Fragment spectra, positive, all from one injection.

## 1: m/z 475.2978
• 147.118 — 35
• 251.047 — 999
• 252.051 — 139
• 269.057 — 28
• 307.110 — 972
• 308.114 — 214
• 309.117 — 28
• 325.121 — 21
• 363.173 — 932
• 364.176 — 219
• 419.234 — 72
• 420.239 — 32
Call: C28H44O4P+; most likely C28H43O4P as [M+H]+. No structure assigned. Confidence 0.90. Retention 10.5 min.
Peak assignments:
  251.047 = C12H12O4P+
  307.110 = C16H20O4P+ (loss of C12H24)
  363.173 = C20H28O4P+ (loss of C8H16)
  419.234 = C24H36O4P+ (loss of C4H8)
Ranked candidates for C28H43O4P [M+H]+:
  bis(2,4-ditert-butylphenyl) hydrogen phosphate, CC(C)(C)c1ccc(OP(=O)(O)Oc2ccc(C(C)(C)C)cc2C(C)(C)C)c(C(C)(C)C)c1, p=0.30
  bis(2,6-ditert-butylphenyl) hydrogen phosphate, CC(C)(C)c1cccc(C(C)(C)C)c1OP(=O)(O)Oc1c(C(C)(C)C)cccc1C(C)(C)C, p=0.07
  CC(C)(C)CC(C)(C)c1ccc(OP(=O)(O)Oc2ccc(C(C)(C)CC(C)(C)C)cc2)cc1, p=0.04
  bis(3,5-ditert-butylphenyl) hydrogen phosphate, CC(C)(C)c1cc(OP(=O)(O)Oc2cc(C(C)(C)C)cc(C(C)(C)C)c2)cc(C(C)(C)C)c1, p=0.03
  none of these, p=0.56

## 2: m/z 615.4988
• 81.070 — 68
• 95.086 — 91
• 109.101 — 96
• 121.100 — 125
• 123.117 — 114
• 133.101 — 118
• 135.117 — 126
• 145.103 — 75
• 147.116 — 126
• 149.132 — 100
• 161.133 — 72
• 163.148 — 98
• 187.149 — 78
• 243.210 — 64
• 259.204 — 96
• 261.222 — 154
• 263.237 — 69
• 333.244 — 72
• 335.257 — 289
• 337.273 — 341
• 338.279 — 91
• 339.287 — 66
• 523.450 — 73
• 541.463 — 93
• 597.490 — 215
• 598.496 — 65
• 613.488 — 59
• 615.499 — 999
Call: Ion formula probably C39H67O5+. Retention 10.5 min.
Peak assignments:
  81.070 = C6H9+
  95.086 = C7H11+
  109.101 = C8H13+
  121.100 = C9H13+
  123.117 = C9H15+
  133.101 = C10H13+
  135.117 = C10H15+
  147.116 = C11H15+
  149.132 = C11H17+
  161.133 = C12H17+
  163.148 = C12H19+
  187.149 = C14H19+
  243.210 = C18H27+
  261.222 = C18H29O+
  263.237 = C18H31O+
  333.244 = C21H33O3+
  335.257 = C21H35O3+
  337.273 = C21H37O3+
  523.450 = C36H59O2+ (loss of C3H8O3)
  541.463 = C36H61O3+ (loss of C3H6O2)
  597.490 = C39H65O4+ (loss of H2O)
  615.499 = precursor

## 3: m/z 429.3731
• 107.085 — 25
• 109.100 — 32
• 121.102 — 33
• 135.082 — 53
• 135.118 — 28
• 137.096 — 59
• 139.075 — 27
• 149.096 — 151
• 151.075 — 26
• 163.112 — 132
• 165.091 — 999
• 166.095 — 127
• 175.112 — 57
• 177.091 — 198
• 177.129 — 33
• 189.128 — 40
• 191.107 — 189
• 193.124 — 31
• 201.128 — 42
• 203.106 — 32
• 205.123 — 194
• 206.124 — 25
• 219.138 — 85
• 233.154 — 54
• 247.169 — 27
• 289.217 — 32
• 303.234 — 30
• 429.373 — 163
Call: The ion is C29H49O2+. Likely class: Prenol lipids. Confidence 0.96. Retention 10.6 min.
Peak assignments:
  137.096 = C9H13O+
  149.096 = C10H13O+
  163.112 = C11H15O+
  165.091 = C10H13O2+
  175.112 = C12H15O+
  177.091 = C11H13O2+
  189.128 = C13H17O+
  191.107 = C12H15O2+
  201.128 = C14H17O+
  205.123 = C13H17O2+
  219.138 = C14H19O2+
  233.154 = C15H21O2+ (loss of C14H28)
  429.373 = precursor

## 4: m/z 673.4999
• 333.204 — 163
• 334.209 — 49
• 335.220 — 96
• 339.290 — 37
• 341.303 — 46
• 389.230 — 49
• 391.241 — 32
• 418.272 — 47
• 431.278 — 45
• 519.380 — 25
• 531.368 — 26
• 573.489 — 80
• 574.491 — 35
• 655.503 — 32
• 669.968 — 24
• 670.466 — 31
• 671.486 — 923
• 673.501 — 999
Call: Not annotated. Retention 10.6 min.

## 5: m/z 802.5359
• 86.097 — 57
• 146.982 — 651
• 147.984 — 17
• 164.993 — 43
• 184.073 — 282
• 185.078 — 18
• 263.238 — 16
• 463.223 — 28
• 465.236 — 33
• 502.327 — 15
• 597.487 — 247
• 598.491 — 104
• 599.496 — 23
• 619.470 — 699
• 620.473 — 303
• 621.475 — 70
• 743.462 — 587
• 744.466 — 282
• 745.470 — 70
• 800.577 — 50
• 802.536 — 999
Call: Lipid PC 36:5 (C44H78NO8P, [M+Na]+); chains and positions are not fixed. Confidence 0.98. Retention 10.7 min.
Peak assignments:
  86.097 = C5H12N+
  146.982 = C2H5NaO4P+
  164.993 = C2H7NaO5P+
  743.462 = C41H69NaO8P+ (loss of C3H9N)
  802.536 = precursor

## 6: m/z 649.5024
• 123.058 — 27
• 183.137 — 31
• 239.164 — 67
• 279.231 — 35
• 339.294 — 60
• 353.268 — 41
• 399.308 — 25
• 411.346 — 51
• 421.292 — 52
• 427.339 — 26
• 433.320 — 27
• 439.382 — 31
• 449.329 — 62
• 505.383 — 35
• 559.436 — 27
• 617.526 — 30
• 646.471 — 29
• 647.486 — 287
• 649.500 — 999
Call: Unassigned. Retention 11.2 min.

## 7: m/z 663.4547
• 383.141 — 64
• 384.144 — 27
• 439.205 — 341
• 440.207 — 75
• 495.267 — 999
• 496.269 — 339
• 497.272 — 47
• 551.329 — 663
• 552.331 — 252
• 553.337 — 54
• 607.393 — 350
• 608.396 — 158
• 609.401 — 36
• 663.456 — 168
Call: [M+H]+ of Tris(2,4-di-tert-butylphenyl)phosphate (C42H63O4P); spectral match. CC(C)(C)c1ccc(OP(=O)(Oc2ccc(C(C)(C)C)cc2C(C)(C)C)Oc2ccc(C(C)(C)C)cc2C(C)(C)C)c(C(C)(C)C)c1. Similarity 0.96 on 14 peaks. Retention 11.8 min.
Peak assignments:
  383.141 = C22H24O4P+
  439.205 = C26H32O4P+
  495.267 = C30H40O4P+ (loss of C12H24)
  551.329 = C34H48O4P+ (loss of C8H16)
  607.393 = C38H56O4P+ (loss of C4H8)
  663.456 = precursor

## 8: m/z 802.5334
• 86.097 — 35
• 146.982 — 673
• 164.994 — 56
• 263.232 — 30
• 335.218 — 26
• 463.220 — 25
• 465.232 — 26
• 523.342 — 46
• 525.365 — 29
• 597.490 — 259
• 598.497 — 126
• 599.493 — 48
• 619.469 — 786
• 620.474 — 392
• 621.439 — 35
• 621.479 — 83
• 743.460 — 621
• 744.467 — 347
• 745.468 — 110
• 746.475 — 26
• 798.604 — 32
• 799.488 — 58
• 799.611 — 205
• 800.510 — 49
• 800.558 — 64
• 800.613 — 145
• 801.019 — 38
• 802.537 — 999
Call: Lipid PC 36:5 (C44H78NO8P, [M+Na]+); chains and positions are not fixed. Confidence 0.96. Retention 11.9 min.
Peak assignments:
  86.097 = C5H12N+
  146.982 = C2H5NaO4P+
  597.490 = C39H65O4+
  743.460 = C41H69NaO8P+ (loss of C3H9N)
  802.537 = precursor

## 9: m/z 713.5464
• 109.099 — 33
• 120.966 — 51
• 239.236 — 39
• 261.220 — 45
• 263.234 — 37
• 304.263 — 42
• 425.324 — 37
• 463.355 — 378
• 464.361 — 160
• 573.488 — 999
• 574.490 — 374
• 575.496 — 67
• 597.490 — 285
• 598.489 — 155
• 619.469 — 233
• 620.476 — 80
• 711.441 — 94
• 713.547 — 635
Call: Unknown. Retention 11.9 min.

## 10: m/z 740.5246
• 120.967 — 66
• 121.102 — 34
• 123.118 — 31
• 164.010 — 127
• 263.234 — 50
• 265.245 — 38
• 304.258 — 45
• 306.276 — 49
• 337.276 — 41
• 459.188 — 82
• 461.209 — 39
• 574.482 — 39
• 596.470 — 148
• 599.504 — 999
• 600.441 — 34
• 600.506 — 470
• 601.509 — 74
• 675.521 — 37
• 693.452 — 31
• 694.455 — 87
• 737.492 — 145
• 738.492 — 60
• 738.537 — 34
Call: Level 3: PE 36:4 | C41H74NO8P | [M+H]+. Retention 11.9 min.
Peak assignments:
  596.470 = C38H62NO4+ (loss of C3H13O4P)
  599.504 = C39H67O4+ (loss of C2H8NO4P)

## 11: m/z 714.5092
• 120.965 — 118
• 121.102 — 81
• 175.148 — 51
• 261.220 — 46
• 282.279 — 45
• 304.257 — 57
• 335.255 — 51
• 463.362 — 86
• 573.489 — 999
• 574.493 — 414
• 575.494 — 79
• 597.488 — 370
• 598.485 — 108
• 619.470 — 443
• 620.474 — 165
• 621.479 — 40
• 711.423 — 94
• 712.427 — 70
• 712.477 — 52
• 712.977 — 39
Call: phosphatidylethanolamine; PE 34:3; C39H72NO8P; [M+H]+. Retention 11.9 min.
Peak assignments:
  121.102 = C9H13+
  175.148 = C13H19+
  282.279 = C18H36NO+
  573.489 = C37H65O4+ (loss of C2H8NO4P)
  598.485 = C38H64NO4+ (loss of CH9O4P)
  619.470 = C34H68O7P+ (loss of C5H5NO)

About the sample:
Source given for the study: food metagenome
Acquired on: maXis
Setting: solid material, frozen
Method: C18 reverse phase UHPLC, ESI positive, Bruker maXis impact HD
Food category: food_source_plant
Material: Beans_dry_cooked_NS_as_to_type_and_as_to_fat_added_in_cooking
Extract: ethanol-water (19:1)
Data set: GFOP - Food - Beverage - Data set 1
